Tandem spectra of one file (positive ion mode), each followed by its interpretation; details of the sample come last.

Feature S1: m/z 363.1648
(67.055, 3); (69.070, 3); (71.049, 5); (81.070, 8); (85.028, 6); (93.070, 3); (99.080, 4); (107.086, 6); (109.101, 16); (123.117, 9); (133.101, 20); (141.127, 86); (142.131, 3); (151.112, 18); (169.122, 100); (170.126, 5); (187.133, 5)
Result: Likely formula C16H26O9 ([M+H]+, ion C16H27O9+). Observed at 173 s.
Fragment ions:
  187.133 = C10H19O3+
  169.122 = C10H17O2+
  151.112 = C10H15O+
  141.127 = C9H17O+
  133.101 = C10H13+
  123.117 = C9H15+
  109.101 = C8H13+
  107.086 = C8H11+
  85.028 = C4H5O2+
  81.070 = C6H9+
  71.049 = C4H7O+

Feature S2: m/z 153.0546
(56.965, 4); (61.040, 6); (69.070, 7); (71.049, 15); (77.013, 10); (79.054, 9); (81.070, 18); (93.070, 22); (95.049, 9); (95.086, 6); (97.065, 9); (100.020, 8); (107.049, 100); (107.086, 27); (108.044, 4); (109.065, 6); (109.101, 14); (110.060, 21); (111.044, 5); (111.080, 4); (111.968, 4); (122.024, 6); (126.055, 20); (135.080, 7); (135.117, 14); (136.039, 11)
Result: Likely formula C8H8O3 ([M+H]+, ion C8H9O3+). Observed at 174 s.
Candidates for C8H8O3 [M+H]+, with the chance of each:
  4-hydroxyphenylacetic acid, O=C(O)Cc1ccc(O)cc1: 0.10
  3-Hydroxyphenylacetic acid, O=C(O)Cc1cccc(O)c1: 0.07
  Phenoxyacetic acid, O=C(O)COc1ccccc1: 0.07
  not listed: 0.76
Fragment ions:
  111.044 = C6H7O2+ (loss of C2H2O)
  109.065 = C7H9O+ (loss of CO2)
  107.049 = C7H7O+ (loss of CH2O2)
  97.065 = C6H9O+ (loss of C2O2)
  95.049 = C6H7O+ (loss of C2H2O2)
  81.070 = C6H9+ (loss of C2O3)
  79.054 = C6H7+ (loss of C2H2O3)
  71.049 = C4H7O+ (loss of C4H2O2)
  69.070 = C5H9+ (loss of C3O3)

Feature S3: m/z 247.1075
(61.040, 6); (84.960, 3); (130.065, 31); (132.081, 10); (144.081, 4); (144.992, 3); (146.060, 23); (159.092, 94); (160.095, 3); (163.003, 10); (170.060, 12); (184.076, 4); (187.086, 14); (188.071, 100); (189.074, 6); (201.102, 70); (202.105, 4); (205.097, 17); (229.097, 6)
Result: Level 2: N-Acetyltryptophan | C13H14N2O3 | [M+H]+ | CC(=O)NC(Cc1c[nH]c2ccccc12)C(=O)O. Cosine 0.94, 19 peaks. Observed at 174 s.
Fragment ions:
  229.097 = C13H13N2O2+ (loss of H2O)
  205.097 = C11H13N2O2+ (loss of C2H2O)
  201.102 = C12H13N2O+ (loss of CH2O2)
  188.071 = C11H10NO2+ (loss of C2H5NO)
  187.086 = C11H11N2O+ (loss of C2H4O2)
  184.076 = C12H10NO+ (loss of CH5NO2)
  170.060 = C11H8NO+ (loss of C2H7NO2)
  159.092 = C10H11N2+ tryptophan immonium
  146.060 = C9H8NO+
  144.081 = C10H10N+
  132.081 = C9H10N+
  130.065 = C9H8N+ indolylmethyl (quinolinium)

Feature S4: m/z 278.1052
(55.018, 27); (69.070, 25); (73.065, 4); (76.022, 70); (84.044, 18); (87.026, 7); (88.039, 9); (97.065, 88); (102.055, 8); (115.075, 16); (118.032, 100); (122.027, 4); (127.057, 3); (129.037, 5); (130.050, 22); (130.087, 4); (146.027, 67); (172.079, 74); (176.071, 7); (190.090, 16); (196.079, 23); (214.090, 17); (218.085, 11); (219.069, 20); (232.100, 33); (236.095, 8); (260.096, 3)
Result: Likely formula C11H19NO5S ([M+H]+, ion C11H20NO5S+). Observed at 174 s.
Candidates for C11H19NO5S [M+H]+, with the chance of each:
  6-(2-acetamido-2-carboxyethyl)sulfanylhexanoic acid, CC(=O)NC(CSCCCCCC(=O)O)C(=O)O: 0.12
  CCCC(CC(=O)O)SCC(NC(C)=O)C(=O)O (in silico): 0.12
  not listed: 0.76
Fragment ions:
  236.095 = C9H18NO4S+ (loss of C2H2O)
  232.100 = C10H18NO3S+ (loss of CH2O2)
  219.069 = C9H15O4S+ (loss of C2H5NO)
  218.085 = C9H16NO3S+ (loss of C2H4O2)
  214.090 = C10H16NO2S+ (loss of CH2O2 + H2O)
  196.079 = C10H14NOS+ (loss of CH6O4)
  190.090 = C8H16NO2S+ (loss of C3H4O3)
  176.071 = C10H10NO2+
  172.079 = C8H14NOS+
  146.027 = C5H8NO2S+
  130.050 = C5H8NO3+
  129.037 = C6H9OS+
  118.032 = C4H8NOS+
  115.075 = C6H11O2+
  102.055 = C4H8NO2+
  97.065 = C6H9O+
  88.039 = C3H6NO2+
  87.026 = C4H7S+
  84.044 = C4H6NO+
  76.022 = C2H6NS+
  69.070 = C5H9+
  55.018 = C3H3O+

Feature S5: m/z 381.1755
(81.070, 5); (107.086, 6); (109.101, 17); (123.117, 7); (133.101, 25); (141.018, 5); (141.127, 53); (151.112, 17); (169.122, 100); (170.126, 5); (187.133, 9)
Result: Likely formula C16H28O10 ([M+H]+, ion C16H29O10+). Observed at 174 s.
Fragment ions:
  187.133 = C10H19O3+
  169.122 = C10H17O2+
  151.112 = C10H15O+
  141.127 = C9H17O+
  141.018 = C6H5O4+
  133.101 = C10H13+
  123.117 = C9H15+
  109.101 = C8H13+
  107.086 = C8H11+
  81.070 = C6H9+

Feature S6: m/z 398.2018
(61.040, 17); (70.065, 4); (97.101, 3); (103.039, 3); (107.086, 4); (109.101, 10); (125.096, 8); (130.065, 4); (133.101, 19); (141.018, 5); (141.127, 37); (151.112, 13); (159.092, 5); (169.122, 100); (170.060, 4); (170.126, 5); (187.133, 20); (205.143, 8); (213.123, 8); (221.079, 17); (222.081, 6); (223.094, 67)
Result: Likely formula C16H28O10 ([M+NH4]+, ion C16H32NO10+). Observed at 175 s.
Fragment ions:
  205.143 = C10H21O4+
  187.133 = C10H19O3+
  169.122 = C10H17O2+
  151.112 = C10H15O+
  141.127 = C9H17O+
  141.018 = C6H5O4+
  133.101 = C10H13+
  125.096 = C8H13O+
  109.101 = C8H13+

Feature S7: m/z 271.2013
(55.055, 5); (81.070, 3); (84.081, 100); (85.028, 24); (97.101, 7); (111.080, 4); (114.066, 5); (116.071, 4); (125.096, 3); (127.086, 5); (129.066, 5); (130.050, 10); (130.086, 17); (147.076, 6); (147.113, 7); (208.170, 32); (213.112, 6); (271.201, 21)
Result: Ion formula probably C14H27N2O3+. Observed at 175 s.
Fragment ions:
  271.201 = C14H27N2O3+ (precursor)
  208.170 = C13H22NO+ (loss of CH5NO2)
  147.113 = C6H15N2O2+
  147.076 = C5H11N2O3+
  130.086 = C6H12NO2+
  130.050 = C5H8NO3+
  129.066 = C5H9N2O2+
  127.086 = C6H11N2O+
  116.071 = C5H10NO2+
  97.101 = C7H13+
  85.028 = C4H5O2+
  84.081 = C5H10N+
  55.055 = C4H7+

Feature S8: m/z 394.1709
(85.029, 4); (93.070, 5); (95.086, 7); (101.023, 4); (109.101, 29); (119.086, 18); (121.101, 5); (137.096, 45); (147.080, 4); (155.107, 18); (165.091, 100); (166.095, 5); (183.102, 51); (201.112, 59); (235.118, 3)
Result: Likely formula C16H24O10 ([M+NH4]+, ion C16H28NO10+). Observed at 175 s.
Fragment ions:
  201.112 = C10H17O4+
  183.102 = C10H15O3+
  165.091 = C10H13O2+
  155.107 = C9H15O2+
  147.080 = C10H11O+
  137.096 = C9H13O+
  121.101 = C9H13+
  119.086 = C9H11+
  109.101 = C8H13+
  95.086 = C7H11+
  93.070 = C7H9+

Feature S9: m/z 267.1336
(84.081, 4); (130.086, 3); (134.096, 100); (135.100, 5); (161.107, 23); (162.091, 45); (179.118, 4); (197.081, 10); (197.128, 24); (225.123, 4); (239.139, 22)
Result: Composition C13H19N2O4+; not identified further. Observed at 177 s.
Fragment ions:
  239.139 = C12H19N2O3+ (loss of CO)
  225.123 = C11H17N2O3+ (loss of C2H2O)
  197.128 = C10H17N2O2+ (loss of C3H2O2)
  197.081 = C10H13O4+ (loss of C3H6N2)
  162.091 = C10H12NO+
  161.107 = C10H13N2+
  134.096 = C9H12N+

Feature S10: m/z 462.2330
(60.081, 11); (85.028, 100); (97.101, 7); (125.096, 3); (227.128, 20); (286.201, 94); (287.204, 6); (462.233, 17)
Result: Composition C21H36NO10+; not identified further. Likely class: Fatty Acyls. Observed at 178 s.
Fragment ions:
  462.233 = C21H36NO10+ (precursor)
  286.201 = C15H28NO4+
  227.128 = C12H19O4+
  97.101 = C7H13+
  85.028 = C4H5O2+
  60.081 = C3H10N+

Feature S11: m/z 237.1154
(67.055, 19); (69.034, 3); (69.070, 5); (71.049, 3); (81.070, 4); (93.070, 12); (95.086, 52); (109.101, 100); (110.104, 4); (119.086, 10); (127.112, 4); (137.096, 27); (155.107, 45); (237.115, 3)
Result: Likely formula C10H20O4S ([M+H]+, ion C10H21O4S+). Observed at 178 s.
Candidates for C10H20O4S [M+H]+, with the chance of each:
  C[S+]([O-])CCCCCCC(O)CC(=O)O (in silico): 0.07
  C[S+]([O-])CCCCCC(O)CCC(=O)O (in silico): 0.04
  not listed: 0.89
Fragment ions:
  237.115 = C10H21O4S+ (precursor)
  155.107 = C9H15O2+ (loss of CH6O2S)
  137.096 = C9H13O+
  127.112 = C8H15O+
  119.086 = C9H11+
  109.101 = C8H13+
  95.086 = C7H11+
  93.070 = C7H9+
  69.070 = C5H9+
  67.055 = C5H7+

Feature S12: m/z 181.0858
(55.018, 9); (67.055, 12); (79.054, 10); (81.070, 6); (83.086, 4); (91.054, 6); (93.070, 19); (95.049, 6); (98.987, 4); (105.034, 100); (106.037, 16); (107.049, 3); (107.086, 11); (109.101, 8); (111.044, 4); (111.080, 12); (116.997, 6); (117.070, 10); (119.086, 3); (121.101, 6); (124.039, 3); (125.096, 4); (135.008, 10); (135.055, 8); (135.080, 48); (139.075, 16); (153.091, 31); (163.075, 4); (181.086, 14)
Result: Composition C10H13O3+; not identified further. Observed at 178 s.
Fragment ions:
  181.086 = C10H13O3+ (precursor)
  163.075 = C10H11O2+ (loss of H2O)
  153.091 = C9H13O2+ (loss of CO)
  139.075 = C8H11O2+ (loss of C2H2O)
  135.080 = C9H11O+ (loss of CH2O2)
  117.070 = C9H9+ (loss of CH2O2 + H2O)
  111.080 = C7H11O+ (loss of C3H2O2)
  111.044 = C6H7O2+ (loss of C4H6O)
  109.101 = C8H13+ (loss of C2O3)
  107.086 = C8H11+ (loss of C2H2O3)
  105.034 = C7H5O+ (loss of C3H8O2)
  95.049 = C6H7O+ (loss of C4H6O2)
  93.070 = C7H9+ (loss of C3H4O3)
  91.054 = C7H7+ (loss of C3H6O3)
  81.070 = C6H9+
  79.054 = C6H7+
  67.055 = C5H7+
  55.018 = C3H3O+

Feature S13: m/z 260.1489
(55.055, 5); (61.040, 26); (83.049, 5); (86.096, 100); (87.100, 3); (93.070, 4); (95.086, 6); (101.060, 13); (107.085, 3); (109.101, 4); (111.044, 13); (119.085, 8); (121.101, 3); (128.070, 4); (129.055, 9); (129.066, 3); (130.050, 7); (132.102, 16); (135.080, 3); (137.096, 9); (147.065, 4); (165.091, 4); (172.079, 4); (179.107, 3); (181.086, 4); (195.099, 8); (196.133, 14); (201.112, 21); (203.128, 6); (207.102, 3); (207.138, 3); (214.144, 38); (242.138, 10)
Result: Likely formula C12H21NO5 ([M+H]+, ion C12H22NO5+). Observed at 178 s.
Candidates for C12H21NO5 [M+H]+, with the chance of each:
  6-[(1-carboxy-3-methylbutyl)amino]-6-oxohexanoic acid, CC(C)CC(NC(=O)CCCCC(=O)O)C(=O)O (in silico): 0.05
  CCC(C)C(NC(=O)CCCCC(=O)O)C(=O)O (in silico): 0.05
  not listed: 0.90
Fragment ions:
  242.138 = C12H20NO4+ (loss of H2O)
  214.144 = C11H20NO3+ (loss of CH2O2)
  203.128 = C10H19O4+ (loss of C2H3NO)
  201.112 = C10H17O4+ (loss of C2H5NO)
  196.133 = C11H18NO2+ (loss of CH2O2 + H2O)
  147.065 = C6H11O4+
  137.096 = C9H13O+
  132.102 = C6H14NO2+
  130.050 = C5H8NO3+
  129.055 = C6H9O3+
  128.070 = C6H10NO2+
  119.085 = C9H11+
  111.044 = C6H7O2+
  101.060 = C5H9O2+
  95.086 = C7H11+
  86.096 = C5H12N+
  83.049 = C5H7O+
  55.055 = C4H7+

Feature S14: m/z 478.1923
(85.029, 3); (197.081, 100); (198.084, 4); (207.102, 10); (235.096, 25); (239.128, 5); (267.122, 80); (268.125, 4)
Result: Likely formula C20H28O12 ([M+NH4]+, ion C20H32NO12+). Observed at 179 s.
Fragment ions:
  267.122 = C14H19O5+
  239.128 = C13H19O4+
  235.096 = C13H15O4+
  207.102 = C12H15O3+
  197.081 = C10H13O4+

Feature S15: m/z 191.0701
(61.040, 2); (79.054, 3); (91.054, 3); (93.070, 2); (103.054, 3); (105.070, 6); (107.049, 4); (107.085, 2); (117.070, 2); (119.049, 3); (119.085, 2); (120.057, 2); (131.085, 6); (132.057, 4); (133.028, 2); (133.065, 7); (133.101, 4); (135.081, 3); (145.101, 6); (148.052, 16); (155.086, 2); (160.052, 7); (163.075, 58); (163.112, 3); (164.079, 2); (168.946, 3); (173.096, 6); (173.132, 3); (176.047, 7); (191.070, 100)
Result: Composition C11H11O3+; not identified further. Observed at 179 s.
Fragment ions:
  191.070 = C11H11O3+ (precursor)
  176.047 = C10H8O3+•
  163.075 = C10H11O2+ (loss of CO)
  160.052 = C10H8O2+•
  148.052 = C9H8O2+•
  135.081 = C9H11O+ (loss of C2O2)
  133.065 = C9H9O+ (loss of C2H2O2)
  119.049 = C8H7O+ (loss of C3H4O2)
  107.049 = C7H7O+ (loss of C4H4O2)
  105.070 = C8H9+ (loss of C3H2O3)
  103.054 = C8H7+ (loss of C3H4O3)
  91.054 = C7H7+
  79.054 = C6H7+

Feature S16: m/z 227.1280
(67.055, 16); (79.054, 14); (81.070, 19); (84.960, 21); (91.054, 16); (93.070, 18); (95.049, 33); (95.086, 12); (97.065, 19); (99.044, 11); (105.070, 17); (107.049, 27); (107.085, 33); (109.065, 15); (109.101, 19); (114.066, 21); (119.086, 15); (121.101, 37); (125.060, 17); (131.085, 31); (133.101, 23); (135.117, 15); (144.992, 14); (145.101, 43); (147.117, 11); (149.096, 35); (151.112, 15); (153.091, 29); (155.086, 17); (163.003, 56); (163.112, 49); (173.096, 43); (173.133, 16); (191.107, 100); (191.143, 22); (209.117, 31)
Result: Composition C12H19O4+; not identified further. Possibly formed in the source. May be an in-source fragment of S10. Observed at 179 s.
Fragment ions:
  209.117 = C12H17O3+ (loss of H2O)
  191.107 = C12H15O2+ (loss of 2 H2O)
  173.096 = C12H13O+ (loss of 3 H2O)
  163.112 = C11H15O+ (loss of CH2O2 + H2O)
  155.086 = C12H11+ (loss of H8O4)
  153.091 = C9H13O2+ (loss of C3H6O2)
  151.112 = C10H15O+ (loss of C2H4O3)
  149.096 = C10H13O+ (loss of C2H6O3)
  147.117 = C11H15+ (loss of CH4O4)
  145.101 = C11H13+ (loss of CH6O4)
  135.117 = C10H15+ (loss of C2H4O4)
  133.101 = C10H13+ (loss of C2H6O4)
  131.085 = C10H11+ (loss of C2H8O4)
  125.060 = C7H9O2+
  121.101 = C9H13+
  119.086 = C9H11+
  109.101 = C8H13+
  109.065 = C7H9O+
  107.085 = C8H11+
  107.049 = C7H7O+
  105.070 = C8H9+
  99.044 = C5H7O2+
  97.065 = C6H9O+
  95.086 = C7H11+
  95.049 = C6H7O+
  93.070 = C7H9+
  91.054 = C7H7+
  81.070 = C6H9+
  79.054 = C6H7+
  67.055 = C5H7+

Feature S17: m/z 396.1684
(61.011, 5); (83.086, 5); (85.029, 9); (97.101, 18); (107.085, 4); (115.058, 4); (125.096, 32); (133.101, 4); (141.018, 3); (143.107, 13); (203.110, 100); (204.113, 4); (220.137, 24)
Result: Ion formula probably C16H30NO8S+. Observed at 179 s.
Fragment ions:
  220.137 = C10H22NO2S+
  203.110 = C10H19O2S+
  143.107 = C8H15O2+
  125.096 = C8H13O+
  115.058 = C6H11S+
  97.101 = C7H13+
  85.029 = C4H5O2+
  83.086 = C6H11+
  61.011 = C2H5S+

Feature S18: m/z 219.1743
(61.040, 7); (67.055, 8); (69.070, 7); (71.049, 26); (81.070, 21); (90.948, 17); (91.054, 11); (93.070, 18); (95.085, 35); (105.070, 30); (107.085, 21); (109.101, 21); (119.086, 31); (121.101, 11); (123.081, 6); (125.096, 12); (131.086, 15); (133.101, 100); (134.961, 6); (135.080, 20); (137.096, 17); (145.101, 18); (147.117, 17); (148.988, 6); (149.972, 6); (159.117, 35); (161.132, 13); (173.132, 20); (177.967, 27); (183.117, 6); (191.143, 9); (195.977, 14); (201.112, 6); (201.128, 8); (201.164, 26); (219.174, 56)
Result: Composition C15H23O+; not identified further. Observed at 180 s.
Fragment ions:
  219.174 = C15H23O+ (precursor)
  201.164 = C15H21+ (loss of H2O)
  191.143 = C13H19O+ (loss of C2H4)
  173.132 = C13H17+ (loss of C2H6O)
  161.132 = C12H17+ (loss of C3H6O)
  159.117 = C12H15+ (loss of C3H8O)
  147.117 = C11H15+ (loss of C4H8O)
  145.101 = C11H13+ (loss of C4H10O)
  137.096 = C9H13O+ (loss of C6H10)
  135.080 = C9H11O+ (loss of C6H12)
  133.101 = C10H13+ (loss of C5H10O)
  131.086 = C10H11+ (loss of C5H12O)
  125.096 = C8H13O+ (loss of C7H10)
  123.081 = C8H11O+ (loss of C7H12)
  121.101 = C9H13+ (loss of C6H10O)
  119.086 = C9H11+
  109.101 = C8H13+
  107.085 = C8H11+
  105.070 = C8H9+
  95.085 = C7H11+
  93.070 = C7H9+
  91.054 = C7H7+
  81.070 = C6H9+
  71.049 = C4H7O+
  69.070 = C5H9+
  67.055 = C5H7+

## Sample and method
Organism: Homo sapiens
Mass spectrometer: Q Exactive
Preparation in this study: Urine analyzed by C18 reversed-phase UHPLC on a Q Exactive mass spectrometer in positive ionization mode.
Clinical group: healthy
Method: C18 RP-UHPLC positive mode, Q Exactive
Material: urine
Study: SEED Grants - - Urine
MassIVE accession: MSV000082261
